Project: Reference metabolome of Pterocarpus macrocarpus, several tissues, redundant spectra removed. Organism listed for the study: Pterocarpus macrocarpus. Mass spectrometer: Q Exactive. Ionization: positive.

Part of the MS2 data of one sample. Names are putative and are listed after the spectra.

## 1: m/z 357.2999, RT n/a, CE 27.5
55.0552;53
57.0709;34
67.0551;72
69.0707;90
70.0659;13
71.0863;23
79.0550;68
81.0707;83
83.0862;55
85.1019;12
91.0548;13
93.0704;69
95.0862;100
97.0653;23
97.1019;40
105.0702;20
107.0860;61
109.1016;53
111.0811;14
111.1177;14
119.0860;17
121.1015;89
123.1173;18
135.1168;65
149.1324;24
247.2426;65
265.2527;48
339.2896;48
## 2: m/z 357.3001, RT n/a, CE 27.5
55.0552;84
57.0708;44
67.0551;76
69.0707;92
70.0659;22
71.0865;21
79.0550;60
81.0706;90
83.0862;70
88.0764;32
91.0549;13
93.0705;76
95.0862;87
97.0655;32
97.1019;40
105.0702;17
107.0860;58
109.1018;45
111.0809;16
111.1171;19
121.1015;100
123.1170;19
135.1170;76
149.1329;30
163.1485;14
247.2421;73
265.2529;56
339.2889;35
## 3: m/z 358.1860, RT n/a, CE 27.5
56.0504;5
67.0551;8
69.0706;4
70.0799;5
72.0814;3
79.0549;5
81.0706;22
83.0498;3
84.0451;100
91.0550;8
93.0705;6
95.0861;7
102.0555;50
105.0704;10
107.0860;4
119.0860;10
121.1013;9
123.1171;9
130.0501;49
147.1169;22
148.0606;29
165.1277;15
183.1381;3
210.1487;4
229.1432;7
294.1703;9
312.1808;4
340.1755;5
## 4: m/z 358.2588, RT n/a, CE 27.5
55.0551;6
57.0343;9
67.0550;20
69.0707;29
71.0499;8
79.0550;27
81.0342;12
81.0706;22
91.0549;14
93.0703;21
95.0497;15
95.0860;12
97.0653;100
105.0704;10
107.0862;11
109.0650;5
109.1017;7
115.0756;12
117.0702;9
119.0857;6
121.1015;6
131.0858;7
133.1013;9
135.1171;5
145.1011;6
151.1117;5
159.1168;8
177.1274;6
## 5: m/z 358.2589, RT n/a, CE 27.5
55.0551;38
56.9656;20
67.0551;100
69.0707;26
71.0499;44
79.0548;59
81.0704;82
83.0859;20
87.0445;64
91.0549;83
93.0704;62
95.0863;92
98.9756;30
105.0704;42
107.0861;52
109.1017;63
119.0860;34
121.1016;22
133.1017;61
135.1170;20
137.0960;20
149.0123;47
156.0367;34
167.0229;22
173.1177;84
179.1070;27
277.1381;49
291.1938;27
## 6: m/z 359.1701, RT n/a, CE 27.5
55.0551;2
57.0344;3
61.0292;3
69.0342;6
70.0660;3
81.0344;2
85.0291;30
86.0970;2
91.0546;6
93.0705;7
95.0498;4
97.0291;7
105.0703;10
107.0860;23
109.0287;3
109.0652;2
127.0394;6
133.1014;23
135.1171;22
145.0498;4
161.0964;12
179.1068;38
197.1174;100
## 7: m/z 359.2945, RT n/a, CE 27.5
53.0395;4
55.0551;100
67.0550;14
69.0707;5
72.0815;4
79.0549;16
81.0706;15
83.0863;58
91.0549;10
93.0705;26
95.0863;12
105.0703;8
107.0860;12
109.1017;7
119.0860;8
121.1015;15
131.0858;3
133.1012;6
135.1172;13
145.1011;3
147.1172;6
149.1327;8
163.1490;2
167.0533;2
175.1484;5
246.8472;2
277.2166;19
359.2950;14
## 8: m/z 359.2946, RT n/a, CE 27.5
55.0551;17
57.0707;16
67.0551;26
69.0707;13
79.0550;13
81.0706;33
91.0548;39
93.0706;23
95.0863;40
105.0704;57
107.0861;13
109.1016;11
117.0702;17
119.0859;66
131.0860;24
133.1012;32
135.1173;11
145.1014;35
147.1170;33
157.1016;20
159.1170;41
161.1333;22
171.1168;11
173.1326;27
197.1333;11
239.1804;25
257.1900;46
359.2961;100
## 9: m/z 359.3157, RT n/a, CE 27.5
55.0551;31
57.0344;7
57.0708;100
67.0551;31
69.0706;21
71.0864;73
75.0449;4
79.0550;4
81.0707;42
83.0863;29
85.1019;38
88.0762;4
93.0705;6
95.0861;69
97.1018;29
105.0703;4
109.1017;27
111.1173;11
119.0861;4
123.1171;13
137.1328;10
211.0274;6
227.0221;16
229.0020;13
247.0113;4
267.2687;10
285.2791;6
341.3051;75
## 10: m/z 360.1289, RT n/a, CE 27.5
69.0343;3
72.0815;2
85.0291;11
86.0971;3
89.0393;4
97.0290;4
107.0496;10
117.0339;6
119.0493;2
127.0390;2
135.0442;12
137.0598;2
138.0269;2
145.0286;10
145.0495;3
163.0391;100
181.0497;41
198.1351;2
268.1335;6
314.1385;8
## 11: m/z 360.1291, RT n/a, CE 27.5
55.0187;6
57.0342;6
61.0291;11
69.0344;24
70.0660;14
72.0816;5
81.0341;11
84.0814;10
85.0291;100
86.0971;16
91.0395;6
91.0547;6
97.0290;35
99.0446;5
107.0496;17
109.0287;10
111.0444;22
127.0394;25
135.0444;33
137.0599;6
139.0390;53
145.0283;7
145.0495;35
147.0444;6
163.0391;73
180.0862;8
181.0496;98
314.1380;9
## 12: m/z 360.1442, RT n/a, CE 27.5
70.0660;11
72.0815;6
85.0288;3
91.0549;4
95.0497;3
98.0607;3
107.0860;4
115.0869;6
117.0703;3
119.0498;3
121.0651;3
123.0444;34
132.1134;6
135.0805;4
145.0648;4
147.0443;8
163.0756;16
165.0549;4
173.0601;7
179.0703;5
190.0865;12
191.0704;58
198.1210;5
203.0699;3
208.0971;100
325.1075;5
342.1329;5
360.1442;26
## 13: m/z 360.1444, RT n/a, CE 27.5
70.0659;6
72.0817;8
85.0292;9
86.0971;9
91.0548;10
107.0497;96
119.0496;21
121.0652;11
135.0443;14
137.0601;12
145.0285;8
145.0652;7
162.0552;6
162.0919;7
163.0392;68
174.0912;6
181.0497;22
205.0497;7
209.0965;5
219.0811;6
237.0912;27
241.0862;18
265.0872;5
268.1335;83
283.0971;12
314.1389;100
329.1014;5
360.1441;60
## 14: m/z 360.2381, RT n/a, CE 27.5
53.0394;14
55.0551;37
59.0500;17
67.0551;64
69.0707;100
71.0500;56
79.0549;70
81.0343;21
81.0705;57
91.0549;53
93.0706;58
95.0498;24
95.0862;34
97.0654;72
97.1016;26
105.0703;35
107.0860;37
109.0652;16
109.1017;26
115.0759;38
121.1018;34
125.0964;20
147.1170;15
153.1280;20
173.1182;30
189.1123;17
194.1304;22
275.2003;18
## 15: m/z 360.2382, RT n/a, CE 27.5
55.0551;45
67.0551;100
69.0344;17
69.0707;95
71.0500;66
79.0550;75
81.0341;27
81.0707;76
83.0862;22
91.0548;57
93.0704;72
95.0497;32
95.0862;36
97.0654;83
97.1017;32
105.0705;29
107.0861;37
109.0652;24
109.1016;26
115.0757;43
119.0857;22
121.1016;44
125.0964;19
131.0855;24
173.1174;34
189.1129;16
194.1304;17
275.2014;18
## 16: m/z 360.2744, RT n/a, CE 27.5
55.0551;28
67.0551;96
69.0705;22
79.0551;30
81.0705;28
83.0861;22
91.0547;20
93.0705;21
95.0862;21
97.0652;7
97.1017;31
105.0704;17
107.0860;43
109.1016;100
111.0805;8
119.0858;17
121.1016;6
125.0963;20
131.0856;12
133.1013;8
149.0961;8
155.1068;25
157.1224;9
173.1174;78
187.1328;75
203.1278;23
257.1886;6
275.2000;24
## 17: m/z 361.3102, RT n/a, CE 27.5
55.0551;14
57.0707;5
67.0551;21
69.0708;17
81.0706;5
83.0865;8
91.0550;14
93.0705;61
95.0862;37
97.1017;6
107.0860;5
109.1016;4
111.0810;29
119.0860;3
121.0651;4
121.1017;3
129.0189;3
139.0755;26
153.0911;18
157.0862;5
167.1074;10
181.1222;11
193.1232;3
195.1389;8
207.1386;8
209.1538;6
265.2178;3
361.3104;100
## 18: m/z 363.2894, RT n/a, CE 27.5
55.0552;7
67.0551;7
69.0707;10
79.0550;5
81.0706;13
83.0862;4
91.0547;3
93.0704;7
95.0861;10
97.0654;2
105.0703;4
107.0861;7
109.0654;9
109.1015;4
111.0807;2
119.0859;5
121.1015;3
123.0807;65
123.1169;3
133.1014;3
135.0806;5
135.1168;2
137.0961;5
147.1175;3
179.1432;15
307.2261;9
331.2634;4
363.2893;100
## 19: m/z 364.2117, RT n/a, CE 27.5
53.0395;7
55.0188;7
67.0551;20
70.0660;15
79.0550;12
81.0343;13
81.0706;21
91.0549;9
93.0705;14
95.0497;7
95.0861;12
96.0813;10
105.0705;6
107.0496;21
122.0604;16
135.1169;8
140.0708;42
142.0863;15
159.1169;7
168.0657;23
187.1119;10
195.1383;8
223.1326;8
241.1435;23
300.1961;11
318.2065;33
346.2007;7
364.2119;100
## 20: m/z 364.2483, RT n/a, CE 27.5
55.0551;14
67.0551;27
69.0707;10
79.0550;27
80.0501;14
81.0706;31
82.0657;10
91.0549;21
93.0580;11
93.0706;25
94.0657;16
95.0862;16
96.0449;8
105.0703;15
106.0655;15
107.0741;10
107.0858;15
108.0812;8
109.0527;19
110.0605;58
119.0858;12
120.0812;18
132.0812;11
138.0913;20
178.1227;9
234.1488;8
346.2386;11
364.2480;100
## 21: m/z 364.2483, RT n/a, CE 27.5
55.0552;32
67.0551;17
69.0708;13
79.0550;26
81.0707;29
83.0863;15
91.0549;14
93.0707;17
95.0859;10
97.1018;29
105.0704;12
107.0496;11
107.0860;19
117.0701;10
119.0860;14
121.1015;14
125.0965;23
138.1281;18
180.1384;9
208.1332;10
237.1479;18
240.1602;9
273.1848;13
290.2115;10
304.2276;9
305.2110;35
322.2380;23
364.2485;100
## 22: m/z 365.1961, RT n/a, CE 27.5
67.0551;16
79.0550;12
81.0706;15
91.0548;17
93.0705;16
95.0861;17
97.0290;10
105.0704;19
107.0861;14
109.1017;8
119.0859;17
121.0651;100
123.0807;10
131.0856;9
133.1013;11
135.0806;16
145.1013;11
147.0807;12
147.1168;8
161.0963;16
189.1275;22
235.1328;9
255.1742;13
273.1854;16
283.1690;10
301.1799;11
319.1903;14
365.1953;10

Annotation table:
1 (357.2999): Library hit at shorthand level: MG 18:1 | C21H40O4 | [M+H]+. (monoacylglycerol).
Annotated peaks: m/z 339.2896 C21H39O3+ (loss of H2O); m/z 265.2527 C18H33O+ (loss of C3H8O3); m/z 247.2426 C18H31+; m/z 149.1324 C11H17+; m/z 135.1168 C10H15+; m/z 123.1173 C9H15+; m/z 121.1015 C9H13+; m/z 111.1177 C8H15+; m/z 111.0811 C7H11O+; m/z 109.1016 C8H13+; m/z 107.0860 C8H11+; m/z 97.1019 C7H13+; m/z 97.0653 C6H9O+; m/z 95.0862 C7H11+; m/z 93.0704 C7H9+; m/z 91.0548 C7H7+; m/z 85.1019 C6H13+; m/z 83.0862 C6H11+; m/z 81.0707 C6H9+; m/z 79.0550 C6H7+; m/z 71.0863 C5H11+; m/z 69.0707 C5H9+; m/z 67.0551 C5H7+; m/z 57.0709 C4H9+; m/z 55.0552 C4H7+
2 (357.3001): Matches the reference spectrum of MG 18:1: C21H40O4, ion [M+H]+. (monoacylglycerol).
Annotated peaks: m/z 265.2529 C18H33O+ (loss of C3H8O3); m/z 247.2421 C18H31+; m/z 163.1485 C12H19+; m/z 149.1329 C11H17+; m/z 135.1170 C10H15+; m/z 123.1170 C9H15+; m/z 121.1015 C9H13+; m/z 111.1171 C8H15+; m/z 111.0809 C7H11O+; m/z 109.1018 C8H13+; m/z 107.0860 C8H11+; m/z 97.1019 C7H13+; m/z 97.0655 C6H9O+; m/z 95.0862 C7H11+; m/z 93.0705 C7H9+; m/z 91.0549 C7H7+; m/z 83.0862 C6H11+; m/z 81.0706 C6H9+; m/z 79.0550 C6H7+; m/z 71.0865 C5H11+; m/z 69.0707 C5H9+; m/z 67.0551 C5H7+; m/z 57.0708 C4H9+; m/z 55.0552 C4H7+
3 (358.1860): Composition C17H28NO7+; not identified further. Class: Carboxylic acids and derivatives.
Annotated peaks: m/z 340.1755 C17H26NO6+ (loss of H2O); m/z 294.1703 C16H24NO4+ (loss of CH2O2 + H2O); m/z 229.1432 C12H21O4+; m/z 210.1487 C12H20NO2+; m/z 165.1277 C11H17O+; m/z 148.0606 C5H10NO4+; m/z 147.1169 C11H15+; m/z 130.0501 C5H8NO3+; m/z 123.1171 C9H15+; m/z 121.1013 C9H13+; m/z 119.0860 C9H11+; m/z 105.0704 C8H9+; m/z 102.0555 C4H8NO2+; m/z 95.0861 C7H11+; m/z 93.0705 C7H9+; m/z 91.0550 C7H7+; m/z 84.0451 C4H6NO+; m/z 81.0706 C6H9+; m/z 79.0549 C6H7+; m/z 67.0551 C5H7+; m/z 56.0504 C3H6N+
4 (358.2588): C19H36NO5+; most likely C19H32O5 as [M+NH4]+. No structure assigned.
Annotated peaks: m/z 177.1274 C12H17O+; m/z 159.1168 C12H15+; m/z 151.1117 C10H15O+; m/z 145.1011 C11H13+; m/z 135.1171 C10H15+; m/z 133.1013 C10H13+; m/z 131.0858 C10H11+; m/z 121.1015 C9H13+; m/z 119.0857 C9H11+; m/z 117.0702 C9H9+; m/z 115.0756 C6H11O2+; m/z 109.1017 C8H13+; m/z 109.0650 C7H9O+; m/z 107.0862 C8H11+; m/z 105.0704 C8H9+; m/z 97.0653 C6H9O+; m/z 95.0860 C7H11+; m/z 95.0497 C6H7O+; m/z 93.0703 C7H9+; m/z 91.0549 C7H7+; m/z 81.0706 C6H9+; m/z 81.0342 C5H5O+; m/z 79.0550 C6H7+; m/z 71.0499 C4H7O+; m/z 69.0707 C5H9+; m/z 67.0550 C5H7+; m/z 57.0343 C3H5O+; m/z 55.0551 C4H7+
5 (358.2589): Composition C19H36NO5+; not identified further.
Annotated peaks: m/z 179.1070 C11H15O2+; m/z 173.1177 C9H17O3+; m/z 137.0960 C9H13O+; m/z 135.1170 C10H15+; m/z 133.1017 C10H13+; m/z 121.1016 C9H13+; m/z 119.0860 C9H11+; m/z 109.1017 C8H13+; m/z 107.0861 C8H11+; m/z 105.0704 C8H9+; m/z 95.0863 C7H11+; m/z 93.0704 C7H9+; m/z 91.0549 C7H7+; m/z 87.0445 C4H7O2+; m/z 83.0859 C6H11+; m/z 81.0704 C6H9+; m/z 79.0548 C6H7+; m/z 71.0499 C4H7O+; m/z 69.0707 C5H9+; m/z 67.0551 C5H7+; m/z 55.0551 C4H7+
6 (359.1701): C17H27O8+; most likely C17H26O8 as [M+H]+. No structure assigned.
Possible structures for C17H26O8 [M+H]+ (probability): CC1(C)CC(OC2OC(CO)C(O)C(O)C2O)CC2(C)OC(=O)C=C12: 38%; other: 62%
Annotated peaks: m/z 197.1174 C11H17O3+; m/z 179.1068 C11H15O2+; m/z 161.0964 C11H13O+; m/z 135.1171 C10H15+; m/z 133.1014 C10H13+; m/z 127.0394 C6H7O3+; m/z 107.0860 C8H11+; m/z 105.0703 C8H9+; m/z 97.0291 C5H5O2+; m/z 93.0705 C7H9+; m/z 91.0546 C7H7+; m/z 85.0291 C4H5O2+; m/z 69.0342 C4H5O+
7 (359.2945): Composition C24H39O2+; not identified further.
Annotated peaks: m/z 359.2950 C24H39O2+ precursor; m/z 277.2166 C18H29O2+ (loss of C6H10); m/z 175.1484 C13H19+; m/z 149.1327 C11H17+; m/z 147.1172 C11H15+; m/z 135.1172 C10H15+; m/z 133.1012 C10H13+; m/z 121.1015 C9H13+; m/z 119.0860 C9H11+; m/z 109.1017 C8H13+; m/z 107.0860 C8H11+; m/z 105.0703 C8H9+; m/z 95.0863 C7H11+; m/z 93.0705 C7H9+; m/z 91.0549 C7H7+; m/z 83.0863 C6H11+; m/z 81.0706 C6H9+; m/z 79.0549 C6H7+; m/z 69.0707 C5H9+; m/z 67.0550 C5H7+; m/z 55.0551 C4H7+
8 (359.2946): Composition C24H39O2+; not identified further.
Possible structures for C24H40O3 [M+H-H2O]+ (probability): 6-[2-(5-hydroxytrideca-1,3-dienyl)cyclohexyl]oxan-2-one, CCCCCCCCC(O)C=CC=CC1CCCCC1C1CCCC(=O)O1: 8%; other: 92%
Annotated peaks: m/z 359.2961 C24H39O2+ precursor; m/z 257.1900 C18H25O+; m/z 197.1333 C15H17+; m/z 173.1326 C13H17+; m/z 171.1168 C13H15+; m/z 161.1333 C12H17+; m/z 159.1170 C12H15+; m/z 157.1016 C12H13+; m/z 147.1170 C11H15+; m/z 145.1014 C11H13+; m/z 135.1173 C10H15+; m/z 133.1012 C10H13+; m/z 131.0860 C10H11+; m/z 119.0859 C9H11+; m/z 117.0702 C9H9+; m/z 109.1016 C8H13+; m/z 107.0861 C8H11+; m/z 105.0704 C8H9+; m/z 95.0863 C7H11+; m/z 93.0706 C7H9+; m/z 91.0548 C7H7+; m/z 81.0706 C6H9+; m/z 79.0550 C6H7+; m/z 69.0707 C5H9+; m/z 67.0551 C5H7+; m/z 57.0707 C4H9+; m/z 55.0551 C4H7+
9 (359.3157): MG 18:0, C21H42O4, [M+H]+ (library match).
Annotated peaks: m/z 341.3051 C21H41O3+ (loss of H2O); m/z 285.2791 C18H37O2+ (loss of C3H6O2); m/z 267.2687 C18H35O+ (loss of C3H8O3); m/z 137.1328 C10H17+; m/z 123.1171 C9H15+; m/z 111.1173 C8H15+; m/z 109.1017 C8H13+; m/z 97.1018 C7H13+; m/z 95.0861 C7H11+; m/z 85.1019 C6H13+; m/z 83.0863 C6H11+; m/z 81.0707 C6H9+; m/z 75.0449 C3H7O2+; m/z 71.0864 C5H11+; m/z 69.0706 C5H9+; m/z 67.0551 C5H7+; m/z 57.0708 C4H9+; m/z 57.0344 C3H5O+; m/z 55.0551 C4H7+
10 (360.1289): Composition C15H22NO9+; not identified further. Class: Organooxygen compounds.
Annotated peaks: m/z 181.0497 C9H9O4+; m/z 163.0391 C9H7O3+; m/z 145.0286 C9H5O2+; m/z 135.0442 C8H7O2+; m/z 117.0339 C8H5O+; m/z 107.0496 C7H7O+; m/z 85.0291 C4H5O2+
11 (360.1291): Formula only (level 4): ion C15H22NO9+; adduct uncertain.
Annotated peaks: m/z 181.0496 C9H9O4+; m/z 180.0862 C6H14NO5+; m/z 163.0391 C9H7O3+; m/z 147.0444 C9H7O2+; m/z 145.0495 C6H9O4+; m/z 145.0283 C9H5O2+; m/z 139.0390 C7H7O3+; m/z 137.0599 C8H9O2+; m/z 135.0444 C8H7O2+; m/z 127.0394 C6H7O3+; m/z 111.0444 C6H7O2+; m/z 109.0287 C6H5O2+; m/z 107.0496 C7H7O+; m/z 99.0446 C5H7O2+; m/z 97.0290 C5H5O2+; m/z 91.0547 C7H7+; m/z 91.0395 C3H7O3+; m/z 85.0291 C4H5O2+; m/z 81.0341 C5H5O+; m/z 69.0344 C4H5O+; m/z 61.0291 C2H5O2+; m/z 57.0342 C3H5O+; m/z 55.0187 C3H3O+
12 (360.1442): C19H22NO6+; most likely C19H21NO6 as [M+H]+. No structure assigned. Class: Flavonoids.
Possible structures for C19H21NO6 [M+H]+ (probability): Oc1ccc(C2Oc3cc(O)c(C4CCCN4)c(O)c3CC2O)cc1O (in silico): 12%; Oc1ccc(C2Oc3c(c(O)cc(O)c3C3CCCN3)CC2O)cc1O (in silico): 3%; other: 85%
Annotated peaks: m/z 360.1442 C19H22NO6+ precursor; m/z 325.1075 C19H17O5+ (loss of H2O + NH3); m/z 208.0971 C11H14NO3+; m/z 191.0704 C11H11O3+; m/z 190.0865 C11H12NO2+; m/z 179.0703 C10H11O3+; m/z 173.0601 C11H9O2+; m/z 165.0549 C9H9O3+; m/z 163.0756 C10H11O2+; m/z 147.0443 C9H7O2+; m/z 145.0648 C10H9O+; m/z 135.0805 C9H11O+; m/z 123.0444 C7H7O2+; m/z 107.0860 C8H11+; m/z 72.0815 C4H10N+; m/z 70.0660 C4H8N+
13 (360.1444): C19H22NO6+; most likely C19H21NO6 as [M+H]+. No structure assigned.
Annotated peaks: m/z 360.1441 C19H22NO6+ precursor; m/z 314.1389 C18H20NO4+ (loss of CH2O2); m/z 283.0971 C17H15O4+ (loss of C2H7NO2); m/z 268.1335 C17H18NO2+ (loss of C2H4O4); m/z 265.0872 C17H13O3+ (loss of C2H9NO3); m/z 241.0862 C15H13O3+; m/z 237.0912 C16H13O2+; m/z 219.0811 C16H11O+; m/z 209.0965 C15H13O+; m/z 205.0497 C11H9O4+; m/z 181.0497 C9H9O4+; m/z 174.0912 C11H12NO+; m/z 163.0392 C9H7O3+; m/z 162.0919 C10H12NO+; m/z 162.0552 C9H8NO2+; m/z 145.0652 C10H9O+; m/z 145.0285 C9H5O2+; m/z 137.0601 C8H9O2+; m/z 135.0443 C8H7O2+; m/z 121.0652 C8H9O+; m/z 119.0496 C8H7O+; m/z 107.0497 C7H7O+; m/z 91.0548 C7H7+; m/z 86.0971 C5H12N+; m/z 85.0292 C4H5O2+; m/z 72.0817 C4H10N+; m/z 70.0659 C4H8N+
14 (360.2381): C18H34NO6+; most likely C18H30O6 as [M+NH4]+. No structure assigned.
Annotated peaks: m/z 194.1304 C12H18O2+•; m/z 189.1123 C9H17O4+; m/z 173.1182 C9H17O3+; m/z 153.1280 C10H17O+; m/z 147.1170 C11H15+; m/z 125.0964 C8H13O+; m/z 121.1018 C9H13+; m/z 115.0759 C6H11O2+; m/z 109.1017 C8H13+; m/z 109.0652 C7H9O+; m/z 107.0860 C8H11+; m/z 105.0703 C8H9+; m/z 97.1016 C7H13+; m/z 97.0654 C6H9O+; m/z 95.0862 C7H11+; m/z 95.0498 C6H7O+; m/z 93.0706 C7H9+; m/z 91.0549 C7H7+; m/z 81.0705 C6H9+; m/z 81.0343 C5H5O+; m/z 79.0549 C6H7+; m/z 71.0500 C4H7O+; m/z 69.0707 C5H9+; m/z 67.0551 C5H7+; m/z 59.0500 C3H7O+; m/z 55.0551 C4H7+; m/z 53.0394 C4H5+
15 (360.2382): C18H34NO6+; most likely C18H30O6 as [M+NH4]+. No structure assigned.
Annotated peaks: m/z 194.1304 C12H18O2+•; m/z 189.1129 C9H17O4+; m/z 173.1174 C9H17O3+; m/z 131.0855 C10H11+; m/z 125.0964 C8H13O+; m/z 121.1016 C9H13+; m/z 119.0857 C9H11+; m/z 115.0757 C6H11O2+; m/z 109.1016 C8H13+; m/z 109.0652 C7H9O+; m/z 107.0861 C8H11+; m/z 105.0705 C8H9+; m/z 97.1017 C7H13+; m/z 97.0654 C6H9O+; m/z 95.0862 C7H11+; m/z 95.0497 C6H7O+; m/z 93.0704 C7H9+; m/z 91.0548 C7H7+; m/z 83.0862 C6H11+; m/z 81.0707 C6H9+; m/z 81.0341 C5H5O+; m/z 79.0550 C6H7+; m/z 71.0500 C4H7O+; m/z 69.0707 C5H9+; m/z 69.0344 C4H5O+; m/z 67.0551 C5H7+; m/z 55.0551 C4H7+
16 (360.2744): C19H38NO5+; most likely C19H34O5 as [M+NH4]+. No structure assigned.
Annotated peaks: m/z 203.1278 C10H19O4+; m/z 187.1328 C10H19O3+; m/z 173.1174 C9H17O3+; m/z 157.1224 C9H17O2+; m/z 155.1068 C9H15O2+; m/z 149.0961 C10H13O+; m/z 133.1013 C10H13+; m/z 131.0856 C10H11+; m/z 125.0963 C8H13O+; m/z 121.1016 C9H13+; m/z 119.0858 C9H11+; m/z 111.0805 C7H11O+; m/z 109.1016 C8H13+; m/z 107.0860 C8H11+; m/z 105.0704 C8H9+; m/z 97.1017 C7H13+; m/z 97.0652 C6H9O+; m/z 95.0862 C7H11+; m/z 93.0705 C7H9+; m/z 91.0547 C7H7+; m/z 83.0861 C6H11+; m/z 81.0705 C6H9+; m/z 79.0551 C6H7+; m/z 69.0705 C5H9+; m/z 67.0551 C5H7+; m/z 55.0551 C4H7+
17 (361.3102): Composition C24H41O2+; not identified further.
Annotated peaks: m/z 361.3104 C24H41O2+ precursor; m/z 265.2178 C17H29O2+ (loss of C7H12); m/z 209.1538 C13H21O2+; m/z 207.1386 C13H19O2+; m/z 195.1389 C12H19O2+; m/z 193.1232 C12H17O2+; m/z 181.1222 C11H17O2+; m/z 167.1074 C10H15O2+; m/z 153.0911 C9H13O2+; m/z 139.0755 C8H11O2+; m/z 121.1017 C9H13+; m/z 121.0651 C8H9O+; m/z 119.0860 C9H11+; m/z 111.0810 C7H11O+; m/z 109.1016 C8H13+; m/z 107.0860 C8H11+; m/z 97.1017 C7H13+; m/z 95.0862 C7H11+; m/z 93.0705 C7H9+; m/z 91.0550 C7H7+; m/z 83.0865 C6H11+; m/z 81.0706 C6H9+; m/z 69.0708 C5H9+; m/z 67.0551 C5H7+; m/z 57.0707 C4H9+; m/z 55.0551 C4H7+
18 (363.2894): C23H39O3+; most likely C23H38O3 as [M+H]+. No structure assigned.
Possible structures for C23H38O3 [M+H]+ (probability): methyl 11-(3,4-dimethyl-5-pentylfuran-2-yl)undec-10-enoate, CCCCCc1oc(C=CCCCCCCCCC(=O)OC)c(C)c1C: 29%; other: 71%
Annotated peaks: m/z 363.2893 C23H39O3+ precursor; m/z 331.2634 C22H35O2+ (loss of CH4O); m/z 179.1432 C12H19O+; m/z 147.1175 C11H15+; m/z 137.0961 C9H13O+; m/z 135.0806 C9H11O+; m/z 133.1014 C10H13+; m/z 123.0807 C8H11O+; m/z 121.1015 C9H13+; m/z 119.0859 C9H11+; m/z 109.1015 C8H13+; m/z 109.0654 C7H9O+; m/z 107.0861 C8H11+; m/z 105.0703 C8H9+; m/z 95.0861 C7H11+; m/z 93.0704 C7H9+; m/z 91.0547 C7H7+; m/z 83.0862 C6H11+; m/z 81.0706 C6H9+; m/z 79.0550 C6H7+; m/z 69.0707 C5H9+; m/z 67.0551 C5H7+; m/z 55.0552 C4H7+
19 (364.2117): Composition C20H30NO5+; not identified further.
Annotated peaks: m/z 364.2119 C20H30NO5+ precursor; m/z 318.2065 C19H28NO3+ (loss of CH2O2); m/z 300.1961 C19H26NO2+ (loss of CH2O2 + H2O); m/z 241.1435 C13H21O4+; m/z 223.1326 C13H19O3+; m/z 195.1383 C12H19O2+; m/z 187.1119 C13H15O+; m/z 168.0657 C8H10NO3+; m/z 159.1169 C12H15+; m/z 142.0863 C7H12NO2+; m/z 140.0708 C7H10NO2+; m/z 135.1169 C10H15+; m/z 122.0604 C7H8NO+; m/z 107.0496 C7H7O+; m/z 105.0705 C8H9+; m/z 96.0813 C6H10N+; m/z 95.0861 C7H11+; m/z 95.0497 C6H7O+; m/z 93.0705 C7H9+; m/z 91.0549 C7H7+; m/z 81.0706 C6H9+; m/z 81.0343 C5H5O+; m/z 79.0550 C6H7+; m/z 70.0660 C4H8N+; m/z 67.0551 C5H7+; m/z 55.0188 C3H3O+; m/z 53.0395 C4H5+
20 (364.2483): Composition C21H34NO4+; not identified further.
Annotated peaks: m/z 364.2480 C21H34NO4+ precursor; m/z 346.2386 C21H32NO3+ (loss of H2O); m/z 234.1488 C14H20NO2+; m/z 178.1227 C11H16NO+; m/z 138.0913 C8H12NO+; m/z 132.0812 C9H10N+; m/z 120.0812 C8H10N+; m/z 119.0858 C9H11+; m/z 110.0605 C6H8NO+; m/z 109.0527 C6H7NO+•; m/z 108.0812 C7H10N+; m/z 107.0858 C8H11+; m/z 107.0741 C7H9N+•; m/z 106.0655 C7H8N+; m/z 105.0703 C8H9+; m/z 96.0449 C5H6NO+; m/z 95.0862 C7H11+; m/z 94.0657 C6H8N+; m/z 93.0706 C7H9+; m/z 93.0580 C6H7N+•; m/z 91.0549 C7H7+; m/z 82.0657 C5H8N+; m/z 81.0706 C6H9+; m/z 80.0501 C5H6N+; m/z 79.0550 C6H7+; m/z 69.0707 C5H9+; m/z 67.0551 C5H7+; m/z 55.0551 C4H7+
21 (364.2483): Composition C21H34NO4+; not identified further.
Annotated peaks: m/z 364.2485 C21H34NO4+ precursor; m/z 322.2380 C19H32NO3+ (loss of C2H2O); m/z 305.2110 C19H29O3+ (loss of C2H5NO); m/z 304.2276 C19H30NO2+ (loss of C2H4O2); m/z 290.2115 C18H28NO2+ (loss of C3H6O2); m/z 273.1848 C18H25O2+ (loss of C3H9NO2); m/z 240.1602 C13H22NO3+; m/z 208.1332 C12H18NO2+; m/z 180.1384 C11H18NO+; m/z 138.1281 C9H16N+; m/z 125.0965 C8H13O+; m/z 121.1015 C9H13+; m/z 119.0860 C9H11+; m/z 117.0701 C9H9+; m/z 107.0860 C8H11+; m/z 107.0496 C7H7O+; m/z 105.0704 C8H9+; m/z 97.1018 C7H13+; m/z 95.0859 C7H11+; m/z 93.0707 C7H9+; m/z 91.0549 C7H7+; m/z 83.0863 C6H11+; m/z 81.0707 C6H9+; m/z 79.0550 C6H7+; m/z 69.0708 C5H9+; m/z 67.0551 C5H7+; m/z 55.0552 C4H7+
22 (365.1961): C20H29O6+; most likely C20H28O6 as [M+H]+. No structure assigned.
Annotated peaks: m/z 365.1953 C20H29O6+ precursor; m/z 319.1903 C19H27O4+ (loss of CH2O2); m/z 301.1799 C19H25O3+ (loss of CH2O2 + H2O); m/z 273.1854 C18H25O2+ (loss of C2H4O4); m/z 255.1742 C18H23O+; m/z 235.1328 C14H19O3+; m/z 189.1275 C13H17O+; m/z 161.0963 C11H13O+; m/z 147.1168 C11H15+; m/z 147.0807 C10H11O+; m/z 145.1013 C11H13+; m/z 135.0806 C9H11O+; m/z 133.1013 C10H13+; m/z 131.0856 C10H11+; m/z 123.0807 C8H11O+; m/z 121.0651 C8H9O+; m/z 119.0859 C9H11+; m/z 109.1017 C8H13+; m/z 107.0861 C8H11+; m/z 105.0704 C8H9+; m/z 97.0290 C5H5O2+; m/z 95.0861 C7H11+; m/z 93.0705 C7H9+; m/z 91.0548 C7H7+; m/z 81.0706 C6H9+; m/z 79.0550 C6H7+; m/z 67.0551 C5H7+
